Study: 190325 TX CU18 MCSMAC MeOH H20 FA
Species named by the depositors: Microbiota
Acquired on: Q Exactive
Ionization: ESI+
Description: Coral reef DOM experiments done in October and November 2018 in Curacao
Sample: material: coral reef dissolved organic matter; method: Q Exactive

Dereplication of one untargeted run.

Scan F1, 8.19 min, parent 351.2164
strong (>30%): 351.217 [C20H31O5+ (precursor)]
medium (5-30%): 107.086 [C8H11+] 121.101 [C9H13+] 145.101 [C11H13+] 157.101 [C12H13+] 159.117 [C12H15+] 171.117 [C13H15+] 185.132 [C14H17+] 203.107 [C13H15O2+] 217.122 [C14H17O2+] 227.142 231.101 245.117 245.154 [C16H21O2+] 259.133 263.164 [C16H23O3+] 273.148 [C17H21O3+] 291.123 301.143 319.154 333.169 333.206 [C20H29O4+]
Assignment: Composition C20H31O5+; not identified further.

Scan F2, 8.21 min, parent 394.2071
strong (>30%): 87.045 [C4H7O2+] 101.060 [C5H9O2+] 119.070 [C5H11O3+] 155.070 [C8H11O3+] 173.081 [C8H13O4+] 205.107 [C9H17O5+]
medium (5-30%): 105.055 [C4H9O3+] 187.096 [C9H15O4+] 191.091 [C8H15O5+] 241.106 259.117 291.143
Assignment: Ion C17H32NO9+, likely [M+NH4]+ of C17H28O9; structure open. Likely class: Carboxylic acids and derivatives.

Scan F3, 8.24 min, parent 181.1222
strong (>30%): 107.086 [C8H11+] 121.101 [C9H13+] 149.096 [C10H13O+]
medium (5-30%): 79.055 [C6H7+] 93.070 [C7H9+] 105.070 [C8H9+] 131.085 [C10H11+] 181.122 [C11H17O2+ (precursor)]
Assignment: Composition C11H17O2+; not identified further.

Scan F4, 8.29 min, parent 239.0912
strong (>30%): 105.034 [C7H5O+] 117.055 [C5H9O3+] 149.060 [C9H9O2+]
medium (5-30%): 95.050 [C6H7O+] 163.075 [C10H11O2+] 179.106
weak (<5%): 123.080 [C8H11O+]
Assignment: Ion C12H15O5+, likely [M+H]+ of C12H14O5; structure open. Likely class: Benzene and substituted derivatives.

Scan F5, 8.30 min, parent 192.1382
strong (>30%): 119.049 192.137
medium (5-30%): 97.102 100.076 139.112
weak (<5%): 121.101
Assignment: Unassigned.

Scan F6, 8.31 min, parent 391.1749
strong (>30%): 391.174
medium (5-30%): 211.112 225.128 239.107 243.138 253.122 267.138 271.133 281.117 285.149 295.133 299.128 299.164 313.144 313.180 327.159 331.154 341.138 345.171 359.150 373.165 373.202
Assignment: No confident match or formula.

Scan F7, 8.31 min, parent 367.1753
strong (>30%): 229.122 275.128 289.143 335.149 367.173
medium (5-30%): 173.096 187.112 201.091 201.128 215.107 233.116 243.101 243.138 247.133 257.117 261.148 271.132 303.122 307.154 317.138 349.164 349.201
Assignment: Unknown.

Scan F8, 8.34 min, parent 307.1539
strong (>30%): 173.096 [C12H13O+] 187.112 [C13H15O+] 215.107 [C14H15O2+] 229.122 [C15H17O2+] 247.096 [C14H15O4+] 247.133 [C15H19O3+] 275.128 [C16H19O4+] 289.143 [C17H21O4+] 307.154 [C17H23O5+ (precursor)]
medium (5-30%): 119.086 [C9H11+] 145.101 [C11H13+] 159.081 [C11H11O+] 159.117 [C12H15+] 161.096 [C11H13O+] 173.132 [C13H17+] 187.076 [C12H11O2+] 201.091 [C13H13O2+] 201.127 [C14H17O+] 233.117 257.117 [C16H17O3+] 261.149 [C16H21O3+] 289.179
Assignment: Composition C17H23O5+; not identified further. Co-elutes with F7, which gives this ion as a fragment: possibly formed in the source.

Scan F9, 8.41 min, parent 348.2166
strong (>30%): 149.120 [C10H15N+•] 348.217 [C20H30NO4+ (precursor)]
medium (5-30%): 148.112 [C10H14N+] 162.091 [C10H12NO+] 177.115 244.169 [C16H22NO+] 262.143 [C15H20NO3+] 284.201 [C19H26NO+] 288.196 [C18H26NO2+] 290.175 [C17H24NO3+] 303.219 [C19H29NO2+•] 330.207 [C20H28NO3+] 331.214 [C20H29NO3+•]
weak (<5%): 107.086 [C8H11+] 120.081 [C8H10N+] 257.137 260.165 [C16H22NO2+] 275.187 302.212 [C19H28NO2+] 316.120 316.156 316.192 [C19H26NO3+]
Assignment: Composition C20H30NO4+; not identified further.

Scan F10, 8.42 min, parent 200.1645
strong (>30%): 81.070 [C6H9+] 85.065 [C5H9O+] 95.086 [C7H11+] 147.117 [C11H15+] 150.099 158.976 165.127 [C11H17O+]
medium (5-30%): 91.055 [C7H7+] 105.070 [C8H9+] 107.086 [C8H11+] 108.089 119.086 [C9H11+] 121.101 [C9H13+] 122.105 123.117 [C9H15+] 128.951 137.132 [C10H17+] 146.961 159.157 168.110 183.138 [C11H19O2+] 200.164 [C11H22NO2+ (precursor)]
Assignment: Composition C11H22NO2+; not identified further.

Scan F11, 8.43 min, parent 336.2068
strong (>30%): 336.207 [C21H26N3O+ (precursor)]
medium (5-30%): 86.097 [C5H12N+] 223.123 [C15H15N2+]
weak (<5%): 106.065 [C7H8N+]
Assignment: Composition C21H26N3O+; not identified further.

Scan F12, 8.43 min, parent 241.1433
strong (>30%): 109.065 [C7H9O+] 121.101 [C9H13+] 123.080 [C8H11O+] 149.096 [C10H13O+] 183.101 [C10H15O3+]
medium (5-30%): 93.070 [C7H9+] 95.050 [C6H7O+] 127.075 [C7H11O2+] 139.112 [C9H15O+] 141.091 [C8H13O2+] 145.101 [C11H13+] 151.075 [C9H11O2+] 163.112 [C11H15O+] 173.096 [C12H13O+] 181.122 [C11H17O2+] 191.106 [C12H15O2+] 209.117 [C12H17O3+] 223.132
weak (<5%): 97.065 [C6H9O+] 107.086 [C8H11+] 121.065 [C8H9O+] 181.086 [C10H13O3+]
Assignment: Composition C13H21O4+; not identified further.

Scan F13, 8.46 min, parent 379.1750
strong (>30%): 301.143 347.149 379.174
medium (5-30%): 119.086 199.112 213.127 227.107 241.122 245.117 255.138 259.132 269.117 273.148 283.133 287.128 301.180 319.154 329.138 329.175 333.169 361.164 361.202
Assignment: Unassigned.

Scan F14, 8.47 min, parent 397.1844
strong (>30%): 105.070 [C8H9+] 107.086 [C8H11+] 119.086 [C9H11+] 123.081 [C8H11O+] 159.117 [C12H15+] 171.116 [C13H15+] 199.112 [C14H15O+] 203.106 213.127 [C15H17O+] 217.122 [C14H17O2+] 227.107 241.122 245.117 259.133 [C16H19O3+] 269.117 [C17H17O3+] 287.127 [C17H19O4+] 301.143 305.138 319.154 [C18H23O5+] 347.148 365.160 [C19H25O7+] 379.176 [C20H27O7+]
Assignment: Ion C20H29O8+, likely [M+H]+ of C20H28O8; structure open.

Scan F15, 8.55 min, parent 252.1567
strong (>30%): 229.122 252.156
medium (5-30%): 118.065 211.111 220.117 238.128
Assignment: No confident match or formula.

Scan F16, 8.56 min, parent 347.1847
strong (>30%): 329.174 [C20H25O4+] 347.185 [C20H27O5+ (precursor)]
medium (5-30%): 107.086 [C8H11+] 145.101 [C11H13+] 157.101 [C12H13+] 199.112 [C14H15O+] 213.127 [C15H17O+] 227.107 [C15H15O2+] 227.142 241.122 [C16H17O2+] 241.159 [C17H21O+] 255.138 [C17H19O2+] 269.117 [C17H17O3+] 269.153 [C18H21O2+] 283.169 [C19H23O2+] 287.128 [C17H19O4+] 287.164 [C18H23O3+] 301.180 [C19H25O3+] 311.164 [C20H23O3+] 315.123 315.159 [C19H23O4+] 329.138
Assignment: Composition C20H27O5+; not identified further.

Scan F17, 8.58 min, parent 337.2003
strong (>30%): 235.133 [C14H19O3+] 337.201 [C19H29O5+ (precursor)]
medium (5-30%): 97.029 [C5H5O2+] 129.055 [C6H9O3+] 151.075 [C9H11O2+] 161.096 [C11H13O+] 171.117 [C13H15+] 175.112 [C12H15O+] 189.127 [C13H17O+] 203.107 [C13H15O2+] 207.138 [C13H19O2+] 217.122 [C14H17O2+] 231.102 231.138 [C15H19O2+] 245.117 259.133 [C16H19O3+] 277.144 [C16H21O4+] 287.128 305.138 305.175 [C18H25O4+] 319.154 319.190
Assignment: Composition C19H29O5+; not identified further.

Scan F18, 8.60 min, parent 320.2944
strong (>30%): 91.055 [C7H7+] 320.294 [C21H38NO+ (precursor)]
medium (5-30%): 228.232 [C14H30NO+]
weak (<5%): 212.237 [C14H30N+]
Assignment: Ion C21H38NO+, likely [M]+ of C21H38NO; structure open. Likely class: Benzene and substituted derivatives.
Chance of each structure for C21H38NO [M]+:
  benzyl-(12-hydroxydodecyl)-dimethylazanium, C[N+](C)(CCCCCCCCCCCCO)Cc1ccccc1: 0.48
  benzyl-(2-hydroxydodecyl)-dimethylazanium, CCCCCCCCCCC(O)C[N+](C)(C)Cc1ccccc1: 0.12
  benzyl-(11-hydroxydodecyl)-dimethylazanium, CC(O)CCCCCCCCCC[N+](C)(C)Cc1ccccc1: 0.10
  other: 0.30

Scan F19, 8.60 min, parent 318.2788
strong (>30%): 91.055 [C7H7+] 318.279 [C21H36NO+ (precursor)]
medium (5-30%): 157.086 226.216 [C14H28NO+]
weak (<5%): 129.091 185.081 237.148 295.105
Assignment: Ion C21H36NO+, likely [M]+ of C21H36NO; structure open.
Chance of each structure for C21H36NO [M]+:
  CC(=O)CCCCCCCCCC[N+](C)(C)Cc1ccccc1 (in silico): 0.18
  other: 0.82

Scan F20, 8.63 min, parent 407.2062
strong (>30%): 227.107 [C15H15O2+] 241.123 [C16H17O2+] 255.138 [C17H19O2+] 269.117 269.153 [C18H21O2+] 283.133 287.128 [C17H19O4+] 297.112 297.148 [C19H21O3+] 301.143 [C18H21O4+] 311.164 [C20H23O3+] 315.123 315.159 [C19H23O4+] 329.138 329.175 [C20H25O4+] 347.150 [C19H23O6+] 357.133 357.170 [C21H25O5+] 375.143 375.181 [C21H27O6+] 389.196 [C22H29O6+] 407.208 [C22H31O7+ (precursor)]
Assignment: Ion C22H31O7+, likely [M+H]+ of C22H30O7; structure open.

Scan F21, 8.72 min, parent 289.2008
strong (>30%): 113.096 [C7H13O+] 221.153 [C14H21O2+]
medium (5-30%): 81.070 [C6H9+] 85.102 [C6H13+] 91.055 [C7H7+] 95.086 [C7H11+] 99.081 [C6H11O+] 101.060 [C5H9O2+] 111.044 [C6H7O2+] 119.086 [C9H11+] 129.055 [C6H9O3+] 137.060 [C8H9O2+] 141.091 [C8H13O2+] 161.132 [C12H17+] 175.148 [C13H19+] 177.127 [C12H17O+] 179.143 [C12H19O+] 193.159 [C13H21O+] 203.143 [C14H19O+] 229.122 239.164 [C14H23O3+] 253.180 [C15H25O3+]
Assignment: Ion C15H29O5+, likely [M+H]+ of C15H28O5; structure open.

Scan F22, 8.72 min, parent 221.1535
strong (>30%): 119.086 [C9H11+] 133.101 [C10H13+] 161.096 [C11H13O+] 161.132 [C12H17+] 193.159 [C13H21O+] 221.153 [C14H21O2+ (precursor)]
medium (5-30%): 93.070 [C7H9+] 95.086 [C7H11+] 105.070 [C8H9+] 107.086 [C8H11+] 123.081 [C8H11O+] 147.080 [C10H11O+] 147.117 [C11H15+] 161.060 165.091 [C10H13O2+] 175.112 [C12H15O+] 175.148 [C13H19+] 177.127 [C12H17O+] 179.107 [C11H15O2+] 189.091 203.107 203.143 [C14H19O+]
Assignment: Composition C14H21O2+; not identified further. May be an in-source fragment of F21.

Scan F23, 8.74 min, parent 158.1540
strong (>30%): 158.154 [C9H20NO+ (precursor)]
medium (5-30%): 88.076 [C4H10NO+] 102.092 [C5H12NO+]
weak (<5%): 81.070 [C6H9+] 95.086 [C7H11+] 100.076 [C5H10NO+] 116.107 [C6H14NO+] 125.003
Assignment: Ion C9H20NO+, likely [M+H]+ of C9H19NO; structure open.
Chance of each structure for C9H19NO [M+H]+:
  Nonanamide, CCCCCCCCC(N)=O: 0.30
  other: 0.70

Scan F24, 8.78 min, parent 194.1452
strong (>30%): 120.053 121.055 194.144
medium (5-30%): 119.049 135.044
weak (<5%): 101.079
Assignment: No annotation.

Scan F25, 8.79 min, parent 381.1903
strong (>30%): 243.138 [C16H19O2+] 271.132 285.148 303.159 [C18H23O4+] 331.154 [C19H23O5+] 349.165 [C19H25O6+] 381.189 [C20H29O7+ (precursor)]
medium (5-30%): 107.086 [C8H11+] 119.086 [C9H11+] 133.101 [C10H13+] 173.096 [C12H13O+] 187.112 [C13H15O+] 215.107 [C14H15O2+] 229.122 [C15H17O2+] 243.101 257.117 257.153 [C17H21O2+] 289.108 289.143 [C17H21O4+] 303.122 321.170 [C18H25O5+] 363.180 [C20H27O6+]
Assignment: Ion C20H29O7+, likely [M+H]+ of C20H28O7; structure open.
